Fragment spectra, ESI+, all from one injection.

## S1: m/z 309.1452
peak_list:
  60.0453: 17.6  # C2H6NO+
  70.0660: 19.3  # C4H8N+
  84.0817: 8.7  # C5H10N+
  85.0292: 2.2
  97.0290: 2.0
  100.0764: 7.0  # C5H10NO+
  107.0498: 90.2  # C7H7O+
  108.0530: 8.6
  116.0713: 88.5  # C5H10NO2+
  117.0749: 4.2
  121.0652: 2.5
  127.0392: 5.1  # C6H7O3+
  132.0811: 2.4
  136.0761: 2.3
  144.0661: 1.9
  159.0769: 5.5  # C6H11N2O3+
  163.0755: 5.9  # C10H11O2+
  166.0863: 2.5
  185.0926: 8.1  # C8H13N2O3+
  203.1033: 100.0  # C8H15N2O4+
  204.1075: 8.3
  204.1356: 2.1
  206.0824: 3.9
  264.1252: 8.0  # C14H18NO4+ (CH3NO lost)
  291.1349: 5.0  # C15H19N2O4+ (H2O lost)
  291.1643: 4.5
  292.1213: 8.3
  309.1456: 33.6  # C15H21N2O5+ precursor
Call: Ion C15H21N2O5+, likely [M+H]+ of C15H20N2O5; structure open. Likely class: Carboxylic acids and derivatives. (p = 0.99). Retention time: 3.5 min.
Ranked candidates for C15H20N2O5 [M+H]+: 0.11 O=C(O)C1CCCN1C(=O)C(CO)NCc1ccccc1O (in silico); 0.89 something else

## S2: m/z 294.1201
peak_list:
  70.0659: 1.0
  72.0816: 3.4
  81.0343: 11.2  # C5H5O+
  84.0815: 2.0
  107.0499: 4.0  # C7H7O+
  136.0623: 100.0  # C5H6N5+
  137.0667: 6.8
  163.0875: 1.0
  189.1240: 2.0
  190.0866: 3.5
  277.1198: 4.5
  294.1238: 3.9  # C12H16N5O4+ precursor
Call: Formula C12H15N5O4 ([M+H]+), rings plus double bonds: 8. No structure assigned. Retention time: 3.5 min.

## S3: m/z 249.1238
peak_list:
  69.0345: 11.7  # C4H5O+
  81.0344: 8.3  # C5H5O+
  84.0452: 11.6  # C4H6NO+
  85.0292: 24.9  # C4H5O2+
  87.0085: 7.9  # C3H3O3+
  91.0548: 4.4  # C7H7+
  93.0707: 9.3  # C7H9+
  97.0292: 11.9  # C5H5O2+
  99.0448: 6.1  # C5H7O2+
  103.0546: 4.5  # C8H7+
  105.0192: 7.8
  107.0499: 14.1  # C7H7O+
  109.0288: 4.8  # C6H5O2+
  120.0815: 15.4  # C8H10N+
  121.0654: 100.0  # C8H9O+
  126.0551: 4.4  # C6H8NO2+
  127.0397: 14.8  # C6H7O3+
  130.0504: 73.9  # C5H8NO3+
  134.0605: 21.0  # C8H8NO+
  143.1185: 10.2
  145.0497: 4.3
  152.0711: 67.9  # C8H10NO2+ (C5H7NO lost)
  153.0744: 8.7
  191.0454: 4.1  # C9H7N2O3+ (C4H10 lost)
  204.1023: 4.7  # C12H14NO2+ (CH3NO lost)
  232.0721: 10.0
  232.0979: 13.2  # C13H14NO3+ (NH3 lost)
  249.1239: 87.5  # C13H17N2O3+ precursor
Call: Ion formula probably C13H17N2O3+. (p = 0.79). Retention time: 3.6 min.

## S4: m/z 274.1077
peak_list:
  70.0658: 4.8  # C4H8N+
  84.0450: 3.5
  84.0815: 5.1  # C5H10N+
  86.0609: 20.6  # C4H8NO+
  86.0971: 1.5
  107.0498: 100.0  # C7H7O+
  108.0532: 10.7
  110.0604: 1.6
  115.0762: 12.9  # C6H11O2+
  121.0765: 7.7
  122.0606: 1.8
  123.0444: 3.2
  123.0807: 1.5
  124.0760: 1.7
  126.0919: 2.0
  133.0651: 4.5  # C9H9O+
  143.0707: 1.5
  150.0555: 59.6  # C8H8NO2+
  151.0589: 7.4
  154.0980: 4.5
  156.0663: 5.8  # C7H10NO3+
  168.0660: 25.5  # C8H10NO3+
  169.0697: 2.0
  256.0953: 1.8
  256.1187: 5.7
  257.0994: 1.9
  257.1261: 1.8
  257.1508: 1.8
Call: Ion C15H16NO4+, likely [M+H]+ of C15H15NO4; structure open. (p = 0.97). Retention time: 3.6 min.

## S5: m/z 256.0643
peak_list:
  71.9911: 15.1  # C2H2NS+
  84.0815: 14.1  # C5H10N+
  86.0608: 8.6  # C4H8NO+
  95.0498: 8.1  # C6H7O+
  99.0084: 11.6  # C4H3O3+
  107.0497: 15.4  # C7H7O+
  109.0292: 12.5  # C6H5O2+
  117.9963: 65.9  # C3H4NO2S+
  123.0447: 31.3  # C7H7O2+
  124.0762: 16.7  # C7H10NO+
  127.0396: 26.8  # C6H7O3+
  137.0601: 9.1  # C8H9O2+
  138.0681: 18.9  # C8H10O2+•
  142.0504: 100.0  # C6H8NO3+
  150.0382: 14.3  # C8H8NS+
  152.0349: 22.1  # C7H6NO3+
  168.0662: 11.2  # C8H10NO3+ (C3H4OS lost)
  169.0322: 14.8  # C8H9O2S+ (C3H5NO2 lost)
  178.0326: 70.8  # C9H8NOS+ (C2H6O3 lost)
  179.0382: 9.5
  183.0479: 16.2  # C9H11O2S+ (C2H3NO2 lost)
  194.0453: 29.6  # C9H8NO4+ (C2H6S lost)
  195.0350: 9.8
  210.0589: 32.8  # C10H12NO2S+ (CH2O2 lost)
  220.0974: 8.3
  238.1083: 11.1
  240.0507: 16.4
  256.0626: 36.5  # C11H14NO4S+ precursor
Call: Ion formula probably C11H14NO4S+. (p = 0.81). Retention time: 3.6 min.

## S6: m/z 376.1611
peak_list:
  70.0660: 11.0  # C4H8N+
  84.0814: 7.1  # C5H10N+
  85.0292: 10.3  # C4H5O2+
  86.0971: 6.1  # C5H12N+
  97.0291: 5.4  # C5H5O2+
  107.0499: 5.0  # C7H7O+
  116.0711: 2.8
  122.0967: 3.2
  127.0393: 3.1
  135.0449: 4.3  # C8H7O2+
  137.0602: 19.2  # C8H9O2+
  147.0446: 13.3  # C9H7O2+
  150.0915: 9.2  # C9H12NO+
  154.0868: 3.0
  166.0869: 5.5  # C9H12NO2+
  167.0705: 8.0  # C9H11O3+
  168.1022: 5.0  # C9H14NO2+
  178.0868: 7.6  # C10H12NO2+
  179.0707: 21.0  # C10H11O3+
  196.0972: 18.5  # C10H14NO3+
  214.1079: 100.0  # C10H16NO4+
  214.1284: 3.2
  215.1109: 9.9
  216.1238: 12.4  # C10H18NO4+
  293.1493: 5.9
  341.1709: 9.9
  359.1819: 5.8
  376.1624: 33.1  # C16H26NO9+ precursor
Call: Ion formula probably C16H26NO9+. (p = 0.79). Retention time: 3.6 min.

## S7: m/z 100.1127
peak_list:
  53.0030: 3.6
  53.0394: 3.2  # C4H5+ (C2H9N lost)
  55.0187: 1.6
  55.0552: 75.3  # C4H7+ (C2H7N lost)
  56.0504: 5.7  # C3H6N+ (C3H8 lost)
  56.0585: 5.8
  57.0344: 1.3
  57.0708: 14.7  # C4H9+ (C2H5N lost)
  58.0660: 1.2
  59.0501: 11.2
  60.0452: 1.6
  67.0424: 1.5
  70.0377: 0.8
  71.0136: 1.3
  71.0502: 2.8
  72.0453: 11.7
  72.0816: 14.7  # C4H10N+ (C2H4 lost)
  73.0292: 4.0
  73.0655: 3.5
  80.0502: 0.9
  82.0294: 1.1
  82.0660: 9.0
  83.0499: 51.4
  83.0864: 27.3  # C6H11+ (NH3 lost)
  84.0452: 1.1
  84.0533: 3.6
  84.0895: 1.7
  100.1128: 100.0  # C6H14N+ precursor
Call: Ion C6H14N+, likely [M+H]+ of C6H13N; structure open. (p = 0.95). Retention time: 3.7 min.

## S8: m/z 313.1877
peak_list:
  73.0657: 28.8  # C4H9O+
  85.0292: 7.9  # C4H5O2+
  89.0604: 11.8
  95.0612: 10.9  # C5H7N2+
  107.0500: 6.0  # C7H7O+
  134.0970: 6.7  # C9H12N+
  135.1021: 66.3  # C6H15O3+
  151.0396: 6.2  # C8H7O3+
  167.1184: 6.6  # C9H15N2O+
  179.1188: 13.0  # C10H15N2O+
  183.1130: 5.6  # C9H15N2O2+
  189.1029: 4.9  # C11H13N2O+
  194.1295: 100.0  # C10H16N3O+
  195.1330: 14.7
  206.1295: 60.8  # C11H16N3O+
  207.1138: 9.1  # C11H15N2O2+
  207.1330: 8.1
  220.1453: 11.5  # C12H18N3O+ (C2H7NO3 lost)
  222.1248: 4.8  # C11H16N3O2+ (C3H9NO2 lost)
  224.1399: 19.4  # C11H18N3O2+ (C3H7NO2 lost)
  234.1247: 9.9  # C12H16N3O2+ (C2H9NO2 lost)
  242.1510: 12.1  # C11H20N3O3+ (C3H5NO lost)
  252.1359: 9.3  # C12H18N3O3+ (C2H7NO lost)
  265.1672: 13.9  # C13H21N4O2+ (CH4O2 lost)
  277.1671: 26.4  # C14H21N4O2+ (2 H2O lost)
  295.1775: 65.4  # C14H23N4O3+ (H2O lost)
  296.1807: 11.3
  313.1880: 56.5  # C14H25N4O4+ precursor
Call: Ion formula probably C14H25N4O4+. (p = 0.65). Retention time: 3.7 min.

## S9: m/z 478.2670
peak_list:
  70.0660: 100.0  # C4H8N+
  71.0694: 2.0
  72.0816: 5.3  # C4H10N+
  84.0455: 1.2
  98.0608: 16.6  # C5H8NO+
  104.0539: 3.6
  107.0500: 8.4  # C7H7O+
  116.0713: 10.8  # C5H10NO2+
  117.0748: 1.3
  126.0555: 18.5  # C6H8NO2+
  130.0507: 4.9  # C5H8NO3+
  137.0608: 1.7
  141.1027: 28.9  # C7H13N2O+
  147.0775: 4.8  # C5H11N2O3+
  167.1190: 2.1
  169.0979: 22.5  # C8H13N2O2+
  170.1008: 1.4
  195.1133: 12.9  # C10H15N2O2+
  213.1242: 46.8  # C10H17N2O3+
  214.1283: 5.1
  216.0689: 1.2
  266.1508: 8.9  # C13H20N3O3+
  278.1182: 2.3
  310.1772: 65.9  # C15H24N3O4+
  311.1802: 9.9
  407.2278: 8.4
  460.2269: 1.4
  478.2694: 49.6  # C23H36N5O6+ precursor
Call: Ion C23H36N5O6+, likely [M+H]+ of C23H35N5O6; structure open. Likely class: Polypeptides. (p = 0.99). Retention time: 3.8 min.
Ranked candidates for C23H35N5O6 [M+H]+: 0.52 CC(N)C(=O)N1CCCC1C(=O)N1CCCC1C(=O)N1CCCC1C(=O)N1CCCC1C(=O)O; 0.48 something else

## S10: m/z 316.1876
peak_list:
  69.0342: 3.0
  70.0660: 100.0  # C4H8N+
  71.0693: 3.7
  73.0655: 10.7  # C4H9O+
  81.0342: 3.2
  84.0813: 11.9  # C5H10N+
  85.0291: 4.5  # C4H5O2+
  86.0606: 9.6  # C4H8NO+
  86.0972: 16.8  # C5H12N+
  98.0610: 3.1
  101.0603: 13.5  # C5H9O2+
  107.0493: 13.9  # C7H7O+
  116.0713: 4.7  # C5H10NO2+
  126.0921: 4.8  # C7H12NO+
  127.0396: 4.1  # C6H7O3+
  137.0601: 31.7  # C8H9O2+
  138.0635: 3.0
  154.0865: 2.9
  167.0708: 3.8
  180.0868: 4.6  # C6H14NO5+
  183.1497: 7.7  # C10H19N2O+
  192.0775: 14.9
  203.1032: 54.1  # C8H15N2O4+
  204.1063: 3.5
  211.1447: 10.5  # C11H19N2O2+
  214.0535: 3.0
  271.1212: 11.4
  316.1869: 38.3  # C14H26N3O5+ precursor
Call: Ion C14H26N3O5+, likely [M+H]+ of C14H25N3O5; structure open. (p = 1.00). Retention time: 3.8 min.

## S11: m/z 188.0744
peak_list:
  65.0394: 1.1
  81.0342: 2.6
  99.0271: 4.8  # C5H7S+ (C3H7NO2 lost)
  107.0739: 2.6
  128.0709: 1.1
  139.0456: 5.6
  140.0535: 12.5  # C7H10NS+ (CH4O2 lost)
  141.0571: 1.7
  152.0533: 6.4  # C8H10NS+ (2 H2O lost)
  153.0557: 1.1
  160.0763: 1.0
  170.0640: 100.0  # C8H12NOS+ (H2O lost)
  171.0673: 15.5
  188.0755: 10.5  # C8H14NO2S+ precursor
Call: Composition C8H14NO2S+; not identified further. Likely class: Azoles. (p = 1.00). Retention time: 3.8 min.

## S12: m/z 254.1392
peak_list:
  69.0708: 5.9  # C5H9+
  81.0343: 8.3  # C5H5O+
  84.0815: 3.0
  85.0293: 4.1  # C4H5O2+
  86.0972: 78.9  # C5H12N+
  87.1007: 4.0
  98.9850: 5.2
  112.0401: 6.0  # C5H6NO2+
  123.0447: 100.0  # C7H7O2+
  124.0480: 9.4
  127.0395: 3.4
  132.1025: 58.9  # C6H14NO2+
  133.1058: 2.6
  134.0607: 2.8
  134.0969: 19.9  # C9H12N+
  140.0347: 34.7  # C6H6NO3+
  162.0920: 2.6
  164.1076: 3.2
  176.0716: 3.4
  188.0717: 2.4
  192.1026: 4.0
  194.0822: 3.3
  206.0825: 4.9  # C11H12NO3+ (C2H8O lost)
  218.0815: 3.1
  219.1138: 10.5
  236.0921: 4.8
  237.1246: 7.4
  254.1397: 20.9  # C13H20NO4+ precursor
Call: Ion C13H20NO4+, likely [M+H]+ of C13H19NO4; structure open. (p = 0.95). Retention time: 3.8 min.

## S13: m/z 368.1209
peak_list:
  69.0341: 3.2
  70.0659: 6.4  # C4H8N+
  71.0499: 1.7
  73.0292: 3.3
  81.0343: 3.0
  84.0814: 1.8
  85.0289: 2.0
  97.0291: 1.6
  99.0445: 6.9  # C5H7O2+
  107.0499: 6.3  # C7H7O+
  116.0711: 5.0  # C5H10NO2+
  117.0551: 5.7  # C5H9O3+
  121.0654: 1.8
  123.0440: 1.5
  135.0683: 1.4
  136.0622: 20.1  # C5H6N5+
  146.0605: 1.6
  148.0625: 1.7
  162.0777: 25.4
  164.1069: 1.4
  188.0569: 13.5
  189.0629: 1.5
  192.0522: 16.8
  206.0675: 3.9
  234.0624: 10.8
  252.0734: 100.0  # C9H10N5O4+
  253.0762: 12.0
  368.1217: 24.5  # C14H18N5O7+ precursor
Call: Ion C14H18N5O7+, likely [M+H]+ of C14H17N5O7; structure open. Likely class: Purine nucleosides. (p = 0.98). Retention time: 3.9 min.
Ranked candidates for C14H17N5O7 [M+H]+: 0.21 O=C(O)CC(Nc1ncnc2c1ncn2C1CC(O)C(CO)O1)C(=O)O (in silico); 0.79 something else

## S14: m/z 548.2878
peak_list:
  56.0503: 7.3  # C3H6N+
  60.0563: 6.0
  61.0115: 2.8  # C2H5S+
  70.0659: 21.9  # C4H8N+
  71.0862: 1.9  # C5H11+
  84.0451: 5.4  # C4H6NO+
  85.0293: 2.1  # C4H5O2+
  86.0972: 21.3  # C5H12N+
  98.0968: 1.8  # C6H12N+
  102.0555: 5.0  # C4H8NO2+
  104.0535: 20.9  # C4H10NS+
  112.0874: 6.0  # C5H10N3+
  115.0873: 6.4  # C5H11N2O+
  116.0713: 13.3  # C5H10NO2+
  130.0982: 2.4  # C5H12N3O+
  154.0624: 4.1  # C6H8N3O2+
  158.0931: 6.8  # C6H12N3O2+
  172.1160: 18.7  # C9H18NS+
  175.1194: 23.2  # C6H15N4O2+
  215.1397: 4.6  # C10H19N2O3+
  217.1372: 25.2  # C10H21N2OS+
  218.1406: 2.9
  227.1033: 2.6  # C10H15N2O4+
  243.1362: 2.0  # C12H15N6+
  245.1333: 4.8
  269.1259: 2.9  # C11H17N4O4+
  287.1354: 1.8
  548.2880: 100.0  # C22H42N7O7S+ precursor
Call: Composition C22H42N7O7S+; not identified further. Likely class: Polypeptides. (p = 0.99). Retention time: 3.9 min.

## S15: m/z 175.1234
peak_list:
  70.0660: 2.8  # C4H8N+
  72.0817: 2.5  # C4H10N+
  74.0609: 2.7
  80.0503: 9.9  # C5H6N+ (C6H9N lost)
  81.0343: 15.2
  84.0817: 2.1  # C5H10N+ (C6H5N lost)
  94.0659: 10.6  # C6H8N+ (C5H7N lost)
  98.9850: 3.4
  108.0451: 3.1
  116.0710: 1.6
  120.0814: 4.6  # C8H10N+ (C3H5N lost)
  130.0657: 4.6  # C9H8N+ (C2H7N lost)
  130.0869: 2.3
  132.0811: 2.9  # C9H10N+ (C2H5N lost)
  134.0608: 1.7
  134.0968: 2.3  # C9H12N+ (C2H3N lost)
  143.0734: 3.1
  146.0605: 4.7
  146.0969: 1.8  # C10H12N+ (CH3N lost)
  148.0764: 6.6
  148.1125: 42.1  # C10H14N+ (HCN lost)
  149.1161: 6.8
  158.0614: 1.9
  158.0818: 4.7
  158.0968: 16.2  # C11H12N+ (NH3 lost)
  159.1012: 2.8
  160.0997: 2.6
  175.1236: 100.0  # C11H15N2+ precursor
Call: Composition C11H15N2+; not identified further. May be an in-source fragment. (p = 0.95). Retention time: 3.9 min.

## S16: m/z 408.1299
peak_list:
  69.0344: 9.8  # C4H5O+
  70.0658: 2.9  # C4H8N+
  81.0343: 7.5  # C5H5O+
  85.0292: 10.9  # C4H5O2+
  97.0293: 11.9  # C5H5O2+
  99.0448: 3.7  # C5H7O2+
  109.0293: 4.8  # C6H5O2+
  120.0812: 2.8  # C8H10N+
  127.0396: 5.8  # C6H7O3+
  130.0658: 3.3  # C9H8N+
  132.0812: 3.0  # C9H10N+
  142.0656: 48.9  # C10H8N+
  143.0735: 8.0  # C10H9N+•
  144.0816: 9.4  # C10H10N+
  145.0500: 3.2  # C6H9O4+
  154.0867: 5.0  # C8H12NO2+
  158.0606: 6.8  # C10H8NO+
  159.0685: 13.5  # C10H9NO+•
  160.0762: 69.8  # C10H10NO+
  161.0797: 8.3
  167.0708: 8.3  # C9H11O3+
  188.0713: 7.5  # C11H10NO2+
  322.1301: 2.5
  325.1395: 5.5
  364.1395: 7.5
  373.1621: 4.2
  391.1684: 3.3
  408.1304: 100.0  # C19H22NO9+ precursor
Call: Composition C19H22NO9+; not identified further. (p = 0.91). Retention time: 4.0 min.

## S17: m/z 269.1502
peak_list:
  70.0658: 2.3  # C4H8N+
  81.0342: 4.2  # C5H5O+
  85.0293: 5.9  # C4H5O2+
  87.0449: 19.5  # C4H7O2+
  97.0768: 31.4  # C5H9N2+
  105.0707: 5.0  # C8H9+
  106.0659: 3.3  # C7H8N+
  107.0498: 16.5  # C7H7O+
  108.0448: 3.5  # C6H6NO+
  108.0530: 2.1
  110.0607: 3.1  # C6H8NO+
  124.0766: 4.2  # C7H10NO+
  126.0557: 5.0  # C6H8NO2+
  127.0395: 3.1  # C6H7O3+
  128.0714: 5.4  # C6H10NO2+
  134.0603: 2.8  # C8H8NO+
  136.0762: 5.3  # C8H10NO+
  137.0602: 2.2  # C8H9O2+
  180.0660: 2.6  # C9H10NO3+ (C4H11NO lost)
  183.1136: 19.9  # C9H15N2O2+ (C4H6O2 lost)
  184.1167: 3.4
  192.0661: 2.4  # C10H10NO3+ (C3H11NO lost)
  206.1181: 2.4  # C12H16NO2+ (CH5NO2 lost)
  224.0919: 2.7
  251.1038: 3.3
  252.0871: 10.1
  252.1260: 2.1
  269.1503: 100.0  # C13H21N2O4+ precursor
Call: Ion formula probably C13H21N2O4+. (p = 0.65). Retention time: 4.0 min.

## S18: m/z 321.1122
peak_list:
  56.0504: 83.3  # C3H6N+
  57.0537: 3.1
  90.0380: 3.0
  98.0608: 100.0  # C5H8NO+
  99.0640: 7.1
  107.0499: 7.1  # C7H7O+
  118.0328: 7.4  # C4H8NOS+
  125.0603: 4.3  # C7H9O2+
  136.0432: 5.6  # C4H10NO2S+
  144.0660: 68.1  # C6H10NO3+
  145.0691: 5.2
  160.0433: 6.0  # C6H10NO2S+
  174.0590: 7.8  # C7H12NO2S+
  178.0540: 9.4  # C6H12NO3S+
  215.1058: 4.9
  216.1140: 7.4
  232.1091: 11.6
  233.0957: 5.0  # C9H17N2O3S+ (C3H4O3 lost)
  244.1087: 20.7
  258.1254: 3.2
  262.1195: 41.2
  275.1069: 18.4  # C11H19N2O4S+ (CH2O2 lost)
  276.1101: 3.2
  279.1021: 10.7  # C10H19N2O5S+ (C2H2O lost)
  286.1195: 7.4
  303.1024: 14.1  # C12H19N2O5S+ (H2O lost)
  304.1317: 10.2
  321.1126: 20.8  # C12H21N2O6S+ precursor
Call: Ion C12H21N2O6S+, likely [M+H]+ of C12H20N2O6S; structure open. Likely class: Carboxylic acids and derivatives. (p = 0.97). Retention time: 4.1 min.
Ranked candidates for C12H20N2O6S [M+H]+: 0.14 CC(O)=NC(CCSCCC(N=C(C)O)C(=O)O)C(=O)O (in silico); 0.86 something else

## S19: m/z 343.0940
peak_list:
  70.0660: 6.7  # C4H8N+
  84.0815: 1.0  # C5H10N+
  85.0291: 3.4  # C4H5O2+
  86.0973: 3.8  # C5H12N+
  107.0500: 4.1  # C7H7O+
  116.0715: 4.0  # C5H10NO2+
  121.0292: 1.1  # C7H5O2+
  122.0607: 1.0  # C7H8NO+
  127.0390: 1.1  # C6H7O3+
  137.0602: 1.0  # C8H9O2+
  143.0318: 1.9  # C4H8NaO4+
  145.0504: 0.9
  152.0712: 1.1  # C8H10NO2+
  154.0870: 0.9
  163.0602: 3.9  # C6H11O5+
  164.0710: 3.1  # C9H10NO2+
  182.0824: 1.2  # C9H12NO3+
  191.0458: 1.2  # C9H7N2O3+
  200.0358: 25.1  # C6H11NNaO3S+
  201.0397: 2.0
  228.1351: 1.0
  231.0984: 2.1  # C9H15N2O5+
  237.0522: 2.4  # C5H14N2NaO5S+
  256.0615: 7.3
  301.0851: 4.3  # C10H18N2NaO5S+ (C2H2O lost)
  308.1158: 1.1
  326.1247: 1.0
  343.0949: 100.0  # C12H20N2NaO6S+ precursor
Call: Ion C12H20N2NaO6S+, likely [M+Na]+ of C12H20N2O6S; structure open. Likely class: Carboxylic acids and derivatives. Another ion of the same compound would help confirm this. (p = 0.93). Retention time: 4.1 min.

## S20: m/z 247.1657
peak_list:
  58.0659: 2.3
  69.0345: 5.5  # C4H5O+
  70.0659: 4.1  # C4H8N+
  81.0343: 12.4  # C5H5O+
  84.0816: 4.8  # C5H10N+
  85.0292: 14.6  # C4H5O2+
  86.0972: 11.4  # C5H12N+
  88.0401: 4.4  # C3H6NO2+
  88.0765: 100.0  # C4H10NO+
  89.0795: 4.1
  97.0293: 10.2  # C5H5O2+
  98.0605: 2.5
  99.0450: 5.7  # C5H7O2+
  105.0704: 3.5
  107.0497: 3.2
  109.0290: 12.9  # C6H5O2+
  112.0511: 2.5
  126.0918: 2.6
  127.0396: 18.5  # C6H7O3+
  132.1025: 4.6  # C6H14NO2+
  141.0550: 2.4
  166.0864: 2.9
  187.0608: 2.2
  201.1236: 6.7  # C9H17N2O3+ (C2H6O lost)
  212.0923: 1.4
  230.1018: 2.7
  230.1393: 3.0
  247.1660: 17.4  # C11H23N2O4+ precursor
Call: Ion C11H23N2O4+, likely [M+H]+ of C11H22N2O4; structure open. Likely class: Carboxylic acids and derivatives. (p = 1.00). Retention time: 4.1 min.

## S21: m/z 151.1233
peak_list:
  69.0707: 3.5  # C5H9+ (C4H6N2 lost)
  79.0550: 1.7  # C6H7+ (C3H8N2 lost)
  80.0503: 1.5  # C5H6N+ (C4H9N lost)
  94.0660: 2.4  # C6H8N+ (C3H7N lost)
  96.0452: 0.9
  96.0815: 34.3  # C6H10N+ (C3H5N lost)
  106.0658: 2.2  # C7H8N+ (C2H7N lost)
  108.0452: 2.1
  109.0768: 1.3
  110.0844: 0.7
  124.0763: 11.5
  134.0602: 1.7
  151.1234: 100.0  # C9H15N2+ precursor
Call: Composition C9H15N2+; not identified further. (p = 0.98). Retention time: 4.1 min.

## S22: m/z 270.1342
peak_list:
  69.0344: 7.0  # C4H5O+
  70.0659: 8.5  # C4H8N+
  81.0343: 8.4  # C5H5O+
  85.0292: 10.2  # C4H5O2+
  86.0608: 4.7  # C4H8NO+
  87.0449: 8.6  # C4H7O2+
  97.0292: 4.7  # C5H5O2+
  98.0610: 7.0  # C5H8NO+
  99.0447: 6.1  # C5H7O2+
  104.0713: 24.7  # C4H10NO2+
  108.0450: 7.6  # C6H6NO+
  123.0443: 4.3  # C7H7O2+
  126.0553: 6.6  # C6H8NO2+
  127.0396: 14.5  # C6H7O3+
  137.0602: 3.9
  154.0865: 4.3  # C8H12NO2+
  165.0548: 5.5  # C9H9O3+
  167.0708: 100.0  # C9H11O3+
  168.0747: 11.4
  183.1494: 9.7
  206.0816: 3.7
  211.1449: 23.4
  212.1479: 4.0
  224.0918: 4.0
  230.0430: 8.2
  252.0876: 11.0
  253.1180: 7.0
  270.1334: 6.1  # C13H20NO5+ precursor
Call: Ion C13H20NO5+, likely [M+H]+ of C13H19NO5; structure open. (p = 0.99). Retention time: 4.2 min.

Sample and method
Source: Cyrtopodium glutiniferum
MS platform: Q Exactive Plus
Study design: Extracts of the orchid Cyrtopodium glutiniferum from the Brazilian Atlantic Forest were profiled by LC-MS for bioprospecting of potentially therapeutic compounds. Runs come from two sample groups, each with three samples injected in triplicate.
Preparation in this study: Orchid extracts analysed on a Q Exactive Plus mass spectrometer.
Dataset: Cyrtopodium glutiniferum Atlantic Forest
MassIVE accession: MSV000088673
